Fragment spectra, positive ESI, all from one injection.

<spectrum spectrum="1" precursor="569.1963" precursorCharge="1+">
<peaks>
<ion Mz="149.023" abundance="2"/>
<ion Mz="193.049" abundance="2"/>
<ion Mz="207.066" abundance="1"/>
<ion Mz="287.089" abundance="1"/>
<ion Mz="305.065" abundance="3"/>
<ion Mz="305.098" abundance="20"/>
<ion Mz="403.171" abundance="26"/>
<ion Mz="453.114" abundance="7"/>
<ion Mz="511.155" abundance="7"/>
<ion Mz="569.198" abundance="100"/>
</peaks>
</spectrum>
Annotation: Peaks explained: 511.155 C25H28NaO10+, 453.114 C22H22NaO9+, 403.171 C20H28NaO7+, 305.098 C14H18NaO6+. Likely formula C28H34O11 ([M+Na]+, ion C28H34NaO11+). Likely class: Carboxylic acids and derivatives. Confidence 0.95. It comes off at 15.4 min.

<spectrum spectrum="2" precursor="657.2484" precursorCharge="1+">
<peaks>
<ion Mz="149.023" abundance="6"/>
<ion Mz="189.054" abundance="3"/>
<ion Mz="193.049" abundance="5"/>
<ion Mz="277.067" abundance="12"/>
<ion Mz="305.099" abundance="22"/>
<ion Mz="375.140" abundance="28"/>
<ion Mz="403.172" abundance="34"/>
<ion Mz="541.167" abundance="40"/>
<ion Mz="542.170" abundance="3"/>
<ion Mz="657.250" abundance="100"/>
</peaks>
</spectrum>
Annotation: Likely formula C32H42O13 ([M+Na]+, ion C32H42NaO13+). Confidence 0.94. It comes off at 15.4 min.

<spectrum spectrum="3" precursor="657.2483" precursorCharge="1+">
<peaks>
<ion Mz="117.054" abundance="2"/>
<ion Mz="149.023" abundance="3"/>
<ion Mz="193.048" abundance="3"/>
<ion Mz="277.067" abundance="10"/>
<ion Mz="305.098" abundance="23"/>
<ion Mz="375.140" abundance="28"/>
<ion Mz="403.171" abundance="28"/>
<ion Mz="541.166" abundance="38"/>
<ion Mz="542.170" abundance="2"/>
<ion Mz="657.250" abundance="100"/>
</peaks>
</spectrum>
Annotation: Peaks explained: 541.166 C26H30NaO11+, 375.140 C18H24NaO7+. Likely formula C32H42O13 ([M+Na]+, ion C32H42NaO13+). Confidence 0.94. It comes off at 15.4 min.

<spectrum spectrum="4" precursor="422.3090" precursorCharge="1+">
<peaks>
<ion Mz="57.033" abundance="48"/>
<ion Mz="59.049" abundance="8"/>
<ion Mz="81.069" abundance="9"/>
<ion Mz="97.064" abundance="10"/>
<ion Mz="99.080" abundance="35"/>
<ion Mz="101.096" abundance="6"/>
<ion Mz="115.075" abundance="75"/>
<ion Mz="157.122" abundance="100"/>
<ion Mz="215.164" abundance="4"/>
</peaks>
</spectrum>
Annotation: Peaks explained: 157.122 C9H17O2+, 115.075 C6H11O2+, 57.033 C3H5O+. Likely formula C21H40O7 ([M+NH4]+, ion C21H44NO7+). Confidence 0.92. It comes off at 15.5 min.

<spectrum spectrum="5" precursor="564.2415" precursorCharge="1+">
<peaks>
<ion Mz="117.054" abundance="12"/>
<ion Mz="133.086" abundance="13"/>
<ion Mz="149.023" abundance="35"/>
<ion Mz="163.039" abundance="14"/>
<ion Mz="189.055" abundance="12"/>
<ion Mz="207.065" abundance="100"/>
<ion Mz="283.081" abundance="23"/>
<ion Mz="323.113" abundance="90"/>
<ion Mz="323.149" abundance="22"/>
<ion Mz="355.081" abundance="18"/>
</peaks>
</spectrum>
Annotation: Composition C28H38NO11+; not identified further. Confidence 0.96. It comes off at 15.6 min.

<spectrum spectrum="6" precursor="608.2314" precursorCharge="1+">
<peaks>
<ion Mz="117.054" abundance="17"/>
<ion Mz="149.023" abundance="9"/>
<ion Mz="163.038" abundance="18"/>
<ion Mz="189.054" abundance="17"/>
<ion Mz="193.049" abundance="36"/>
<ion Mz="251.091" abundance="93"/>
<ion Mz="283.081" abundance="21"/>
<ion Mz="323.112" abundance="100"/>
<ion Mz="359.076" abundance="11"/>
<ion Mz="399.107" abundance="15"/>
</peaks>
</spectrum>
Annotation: Fragments: 323.112 C16H19O7+, 251.091 C13H15O5+, 193.049 C10H9O4+. Likely formula C29H34O13 ([M+NH4]+, ion C29H38NO13+). Likely class: Carboxylic acids and derivatives. Confidence 0.93. It comes off at 15.6 min.

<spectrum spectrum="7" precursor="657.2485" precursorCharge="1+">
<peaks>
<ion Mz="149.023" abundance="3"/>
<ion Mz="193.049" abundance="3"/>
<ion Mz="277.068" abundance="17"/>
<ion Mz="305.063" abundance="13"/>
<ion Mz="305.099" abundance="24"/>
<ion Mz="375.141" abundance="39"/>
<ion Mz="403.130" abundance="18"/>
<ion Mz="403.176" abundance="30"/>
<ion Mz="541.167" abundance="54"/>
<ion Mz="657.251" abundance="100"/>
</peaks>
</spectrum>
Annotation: Likely formula C32H42O13 ([M+Na]+, ion C32H42NaO13+). Confidence 0.93. It comes off at 15.6 min.

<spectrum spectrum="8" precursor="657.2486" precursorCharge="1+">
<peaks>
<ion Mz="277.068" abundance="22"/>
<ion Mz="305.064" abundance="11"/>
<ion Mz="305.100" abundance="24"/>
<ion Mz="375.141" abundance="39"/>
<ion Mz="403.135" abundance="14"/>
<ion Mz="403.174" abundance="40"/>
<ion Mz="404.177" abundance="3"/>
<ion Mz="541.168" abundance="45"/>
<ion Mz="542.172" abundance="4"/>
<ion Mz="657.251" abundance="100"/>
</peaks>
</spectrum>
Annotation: Main product ions: 541.168 C26H30NaO11+, 403.174 C22H27O7+, 375.141 C18H24NaO7+. Likely formula C32H42O13 ([M+Na]+, ion C32H42NaO13+). Confidence 0.93. It comes off at 15.6 min.

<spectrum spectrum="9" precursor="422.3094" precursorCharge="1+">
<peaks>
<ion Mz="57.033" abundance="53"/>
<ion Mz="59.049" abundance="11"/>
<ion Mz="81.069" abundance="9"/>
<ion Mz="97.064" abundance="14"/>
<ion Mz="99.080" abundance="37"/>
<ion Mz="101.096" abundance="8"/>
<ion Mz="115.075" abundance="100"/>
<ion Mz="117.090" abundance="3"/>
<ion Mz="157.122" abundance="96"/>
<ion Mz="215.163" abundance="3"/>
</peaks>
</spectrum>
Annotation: Peaks explained: 157.122 C9H17O2+, 115.075 C6H11O2+, 57.033 C3H5O+. Likely formula C21H40O7 ([M+NH4]+, ion C21H44NO7+). Confidence 0.92. It comes off at 15.6 min.

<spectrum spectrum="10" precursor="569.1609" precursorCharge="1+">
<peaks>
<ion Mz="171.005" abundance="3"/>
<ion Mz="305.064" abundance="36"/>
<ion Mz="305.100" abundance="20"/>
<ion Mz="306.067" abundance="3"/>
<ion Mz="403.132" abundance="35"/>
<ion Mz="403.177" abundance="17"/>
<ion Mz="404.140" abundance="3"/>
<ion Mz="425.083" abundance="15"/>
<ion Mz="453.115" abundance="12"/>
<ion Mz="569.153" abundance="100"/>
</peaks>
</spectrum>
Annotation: Unknown. It comes off at 15.7 min.

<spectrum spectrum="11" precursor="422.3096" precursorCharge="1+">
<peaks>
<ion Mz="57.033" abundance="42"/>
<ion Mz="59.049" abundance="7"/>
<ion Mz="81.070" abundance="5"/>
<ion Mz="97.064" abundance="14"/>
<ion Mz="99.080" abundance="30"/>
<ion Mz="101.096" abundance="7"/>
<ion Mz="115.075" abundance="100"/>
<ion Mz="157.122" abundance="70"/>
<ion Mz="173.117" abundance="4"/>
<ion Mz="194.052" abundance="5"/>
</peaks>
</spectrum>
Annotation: Likely formula C21H40O7 ([M+NH4]+, ion C21H44NO7+). Confidence 0.92. It comes off at 15.7 min.

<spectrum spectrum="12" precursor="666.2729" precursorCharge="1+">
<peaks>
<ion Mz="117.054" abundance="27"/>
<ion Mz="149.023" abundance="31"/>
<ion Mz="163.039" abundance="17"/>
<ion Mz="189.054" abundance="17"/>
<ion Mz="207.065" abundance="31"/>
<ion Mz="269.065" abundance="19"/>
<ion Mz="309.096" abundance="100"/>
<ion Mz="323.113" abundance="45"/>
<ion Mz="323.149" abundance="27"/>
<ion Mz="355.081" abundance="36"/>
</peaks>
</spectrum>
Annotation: Fragment formulas: 355.081 C19H15O7+, 309.096 C15H17O7+, 207.065 C11H11O4+, 149.023 C8H5O3+. Composition C32H44NO14+; not identified further. Confidence 0.94. It comes off at 15.7 min.

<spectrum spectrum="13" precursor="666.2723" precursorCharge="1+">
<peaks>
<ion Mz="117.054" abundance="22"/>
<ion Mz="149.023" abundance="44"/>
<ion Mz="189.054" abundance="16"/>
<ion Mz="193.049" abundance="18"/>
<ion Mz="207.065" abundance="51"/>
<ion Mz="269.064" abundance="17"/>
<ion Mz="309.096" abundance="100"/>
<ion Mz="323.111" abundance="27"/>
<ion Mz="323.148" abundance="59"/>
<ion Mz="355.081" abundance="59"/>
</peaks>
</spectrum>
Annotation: Likely formula C32H40O14 ([M+NH4]+, ion C32H44NO14+). Confidence 0.94. It comes off at 15.7 min.

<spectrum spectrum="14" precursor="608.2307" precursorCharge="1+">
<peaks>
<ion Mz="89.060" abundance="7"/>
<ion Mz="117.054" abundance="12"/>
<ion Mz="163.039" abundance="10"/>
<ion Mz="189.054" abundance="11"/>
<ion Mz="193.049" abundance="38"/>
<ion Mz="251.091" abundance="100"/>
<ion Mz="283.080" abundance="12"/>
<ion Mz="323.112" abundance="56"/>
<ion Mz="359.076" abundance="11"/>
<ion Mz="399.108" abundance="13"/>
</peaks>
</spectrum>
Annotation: Main product ions: 323.112 C16H19O7+, 283.080 C13H15O7+, 251.091 C13H15O5+, 193.049 C10H9O4+, 189.054 C11H9O3+, 117.054 C5H9O3+. Likely formula C29H34O13 ([M+NH4]+, ion C29H38NO13+). Likely class: Carboxylic acids and derivatives. Confidence 0.93. It comes off at 15.7 min.

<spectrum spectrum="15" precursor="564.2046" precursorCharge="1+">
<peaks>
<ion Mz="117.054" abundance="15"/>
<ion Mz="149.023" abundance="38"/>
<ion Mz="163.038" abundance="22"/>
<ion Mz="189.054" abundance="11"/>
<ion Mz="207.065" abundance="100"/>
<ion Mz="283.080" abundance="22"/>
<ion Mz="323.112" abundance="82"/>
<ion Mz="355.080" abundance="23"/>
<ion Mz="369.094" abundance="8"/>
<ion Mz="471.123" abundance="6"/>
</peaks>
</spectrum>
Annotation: Likely formula C27H30O12 ([M+NH4]+, ion C27H34NO12+). Confidence 0.99. It comes off at 15.8 min.

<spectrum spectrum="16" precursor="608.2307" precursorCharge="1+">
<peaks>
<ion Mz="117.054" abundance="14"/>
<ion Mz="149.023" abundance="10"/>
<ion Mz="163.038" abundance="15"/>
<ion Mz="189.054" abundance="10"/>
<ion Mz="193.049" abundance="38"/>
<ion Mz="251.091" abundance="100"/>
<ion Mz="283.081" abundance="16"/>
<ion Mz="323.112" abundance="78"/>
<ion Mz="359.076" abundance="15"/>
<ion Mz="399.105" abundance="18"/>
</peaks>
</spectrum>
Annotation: Likely formula C29H34O13 ([M+NH4]+, ion C29H38NO13+). Likely class: Carboxylic acids and derivatives. Confidence 0.93. It comes off at 15.8 min.

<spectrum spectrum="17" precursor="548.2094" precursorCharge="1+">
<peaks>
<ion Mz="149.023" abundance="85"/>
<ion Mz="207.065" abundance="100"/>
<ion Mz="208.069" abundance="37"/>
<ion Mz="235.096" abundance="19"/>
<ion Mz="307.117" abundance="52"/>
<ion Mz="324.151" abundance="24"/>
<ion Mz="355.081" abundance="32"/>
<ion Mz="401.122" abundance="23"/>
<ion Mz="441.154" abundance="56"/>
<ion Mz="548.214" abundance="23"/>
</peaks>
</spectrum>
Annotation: Likely formula C27H30O11 ([M+NH4]+, ion C27H34NO11+). Confidence 0.95. It comes off at 15.8 min.

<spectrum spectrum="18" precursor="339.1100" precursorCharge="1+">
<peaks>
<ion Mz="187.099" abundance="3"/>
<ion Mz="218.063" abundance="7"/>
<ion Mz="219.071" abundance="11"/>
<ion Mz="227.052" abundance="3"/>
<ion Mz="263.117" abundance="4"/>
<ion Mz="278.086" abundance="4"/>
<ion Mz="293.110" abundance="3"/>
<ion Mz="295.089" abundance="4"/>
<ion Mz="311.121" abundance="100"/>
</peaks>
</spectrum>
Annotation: Not annotated. It comes off at 15.8 min.

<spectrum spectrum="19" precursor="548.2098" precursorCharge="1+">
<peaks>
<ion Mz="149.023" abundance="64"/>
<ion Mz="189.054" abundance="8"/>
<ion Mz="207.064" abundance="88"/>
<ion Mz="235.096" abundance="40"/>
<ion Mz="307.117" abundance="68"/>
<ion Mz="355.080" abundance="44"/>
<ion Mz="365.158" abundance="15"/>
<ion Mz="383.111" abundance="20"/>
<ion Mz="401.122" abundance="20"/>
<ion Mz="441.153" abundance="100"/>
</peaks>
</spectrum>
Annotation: Likely formula C27H30O11 ([M+NH4]+, ion C27H34NO11+). Confidence 0.97. It comes off at 15.8 min.

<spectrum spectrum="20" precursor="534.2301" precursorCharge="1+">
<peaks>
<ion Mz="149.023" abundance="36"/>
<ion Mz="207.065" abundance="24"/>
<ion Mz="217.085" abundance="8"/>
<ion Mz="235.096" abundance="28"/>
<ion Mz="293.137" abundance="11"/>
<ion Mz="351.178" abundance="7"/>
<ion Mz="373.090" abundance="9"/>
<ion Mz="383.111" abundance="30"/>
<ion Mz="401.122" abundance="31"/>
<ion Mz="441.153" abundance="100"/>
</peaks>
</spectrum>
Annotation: Likely formula C27H32O10 ([M+NH4]+, ion C27H36NO10+). Confidence 0.99. It comes off at 15.9 min.

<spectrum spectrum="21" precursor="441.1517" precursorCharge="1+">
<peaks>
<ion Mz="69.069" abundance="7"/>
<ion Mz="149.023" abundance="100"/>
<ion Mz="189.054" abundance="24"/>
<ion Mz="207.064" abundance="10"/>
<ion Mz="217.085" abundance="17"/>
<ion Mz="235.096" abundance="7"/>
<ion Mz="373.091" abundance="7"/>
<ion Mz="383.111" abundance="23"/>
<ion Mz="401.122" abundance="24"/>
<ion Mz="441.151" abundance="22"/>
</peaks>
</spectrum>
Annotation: Composition C24H25O8+; not identified further. Likely class: Benzene and substituted derivatives. Confidence 0.94. It comes off at 15.9 min.

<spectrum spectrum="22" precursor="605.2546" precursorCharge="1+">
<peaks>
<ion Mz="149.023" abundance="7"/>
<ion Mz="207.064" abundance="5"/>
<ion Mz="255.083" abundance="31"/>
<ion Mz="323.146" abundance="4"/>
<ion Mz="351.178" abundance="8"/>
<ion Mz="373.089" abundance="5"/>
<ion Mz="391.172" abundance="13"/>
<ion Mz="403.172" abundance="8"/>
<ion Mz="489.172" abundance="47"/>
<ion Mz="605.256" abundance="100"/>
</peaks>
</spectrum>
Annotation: Peaks explained: 489.172 C23H30NaO10+, 391.172 C19H28NaO7+, 255.083 C10H16NaO6+. Likely formula C29H42O12 ([M+Na]+, ion C29H42NaO12+). Confidence 0.92. It comes off at 15.9 min.

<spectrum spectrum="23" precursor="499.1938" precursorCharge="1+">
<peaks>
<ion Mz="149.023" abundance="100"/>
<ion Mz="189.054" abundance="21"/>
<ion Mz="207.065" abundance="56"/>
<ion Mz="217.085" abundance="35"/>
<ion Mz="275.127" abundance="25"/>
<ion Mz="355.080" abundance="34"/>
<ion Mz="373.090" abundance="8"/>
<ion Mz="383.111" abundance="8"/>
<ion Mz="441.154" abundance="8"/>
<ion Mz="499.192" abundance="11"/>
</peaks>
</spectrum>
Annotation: Ion formula probably C27H31O9+. Confidence 0.84. It comes off at 15.9 min.

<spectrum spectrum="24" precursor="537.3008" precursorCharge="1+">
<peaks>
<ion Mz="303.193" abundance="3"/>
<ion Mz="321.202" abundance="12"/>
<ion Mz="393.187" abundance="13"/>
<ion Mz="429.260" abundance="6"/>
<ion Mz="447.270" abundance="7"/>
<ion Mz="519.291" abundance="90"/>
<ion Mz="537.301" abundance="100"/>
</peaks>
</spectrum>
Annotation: Likely formula C27H46O9 ([M+Na]+, ion C27H46NaO9+). Confidence 0.99. It comes off at 16.0 min.

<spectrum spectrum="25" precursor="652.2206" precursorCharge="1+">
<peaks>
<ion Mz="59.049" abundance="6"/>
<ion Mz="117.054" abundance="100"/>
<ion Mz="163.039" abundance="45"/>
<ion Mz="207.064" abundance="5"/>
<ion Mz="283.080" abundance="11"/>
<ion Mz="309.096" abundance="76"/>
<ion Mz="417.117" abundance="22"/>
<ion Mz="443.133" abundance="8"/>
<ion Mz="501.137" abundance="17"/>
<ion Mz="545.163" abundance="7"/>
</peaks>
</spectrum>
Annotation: Likely formula C30H34O15 ([M+NH4]+, ion C30H38NO15+). Likely class: Carboxylic acids and derivatives. Confidence 0.99. It comes off at 16.0 min.

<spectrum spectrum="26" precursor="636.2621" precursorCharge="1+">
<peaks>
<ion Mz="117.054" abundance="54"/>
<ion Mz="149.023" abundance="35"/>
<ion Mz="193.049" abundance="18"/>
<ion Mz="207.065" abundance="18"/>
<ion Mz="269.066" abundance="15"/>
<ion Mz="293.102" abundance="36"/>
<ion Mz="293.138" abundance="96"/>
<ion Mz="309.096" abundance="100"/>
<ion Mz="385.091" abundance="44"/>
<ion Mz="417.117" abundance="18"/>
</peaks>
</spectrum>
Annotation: Likely formula C31H38O13 ([M+NH4]+, ion C31H42NO13+). Confidence 0.94. It comes off at 16.0 min.

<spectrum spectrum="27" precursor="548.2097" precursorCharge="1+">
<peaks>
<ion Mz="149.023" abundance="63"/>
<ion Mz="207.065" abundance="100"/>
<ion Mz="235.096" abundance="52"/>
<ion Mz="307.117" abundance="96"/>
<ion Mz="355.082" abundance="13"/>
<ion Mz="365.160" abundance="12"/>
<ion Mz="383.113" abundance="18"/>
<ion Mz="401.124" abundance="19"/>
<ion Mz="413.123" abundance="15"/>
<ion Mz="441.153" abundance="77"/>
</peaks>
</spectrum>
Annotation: Likely formula C27H30O11 ([M+NH4]+, ion C27H34NO11+). Confidence 0.96. It comes off at 16.1 min.

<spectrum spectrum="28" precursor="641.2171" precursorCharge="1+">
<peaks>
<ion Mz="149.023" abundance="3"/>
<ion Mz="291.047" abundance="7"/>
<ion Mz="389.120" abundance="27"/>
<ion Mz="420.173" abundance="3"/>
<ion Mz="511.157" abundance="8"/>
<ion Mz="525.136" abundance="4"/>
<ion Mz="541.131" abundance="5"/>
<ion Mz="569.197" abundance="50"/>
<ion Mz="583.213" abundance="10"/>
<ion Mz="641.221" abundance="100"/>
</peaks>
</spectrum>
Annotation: Likely formula C31H38O13 ([M+Na]+, ion C31H38NaO13+). Confidence 0.95. It comes off at 16.1 min.

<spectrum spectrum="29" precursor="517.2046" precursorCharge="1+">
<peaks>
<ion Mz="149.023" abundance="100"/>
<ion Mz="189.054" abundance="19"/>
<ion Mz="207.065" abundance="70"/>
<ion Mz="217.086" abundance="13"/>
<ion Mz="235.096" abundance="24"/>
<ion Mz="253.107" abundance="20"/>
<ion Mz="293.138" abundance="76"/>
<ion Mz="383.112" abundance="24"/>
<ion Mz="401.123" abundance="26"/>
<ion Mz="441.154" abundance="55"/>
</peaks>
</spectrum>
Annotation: Composition C27H33O10+; not identified further. Confidence 0.92. It comes off at 16.1 min.

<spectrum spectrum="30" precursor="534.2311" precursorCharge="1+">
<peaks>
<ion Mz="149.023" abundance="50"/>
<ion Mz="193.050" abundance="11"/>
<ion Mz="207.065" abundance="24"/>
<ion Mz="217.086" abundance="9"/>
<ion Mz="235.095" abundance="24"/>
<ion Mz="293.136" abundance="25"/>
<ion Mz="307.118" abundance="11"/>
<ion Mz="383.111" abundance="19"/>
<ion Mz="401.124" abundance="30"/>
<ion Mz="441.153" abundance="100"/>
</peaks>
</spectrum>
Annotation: Peaks explained: 441.153 C24H25O8+, 149.023 C8H5O3+. Composition C27H36NO10+; not identified further. Confidence 0.99. It comes off at 16.1 min.

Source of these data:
Source given for the study: environmental samples
Mass spectrometer: LTQ Orbitrap Elite
Study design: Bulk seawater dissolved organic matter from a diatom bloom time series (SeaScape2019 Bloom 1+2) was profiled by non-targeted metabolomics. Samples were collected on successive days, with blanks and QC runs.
Extract: solid phase extraction, PPL 200 mg
Material: bulk seawater dissolved organic matter
Dataset: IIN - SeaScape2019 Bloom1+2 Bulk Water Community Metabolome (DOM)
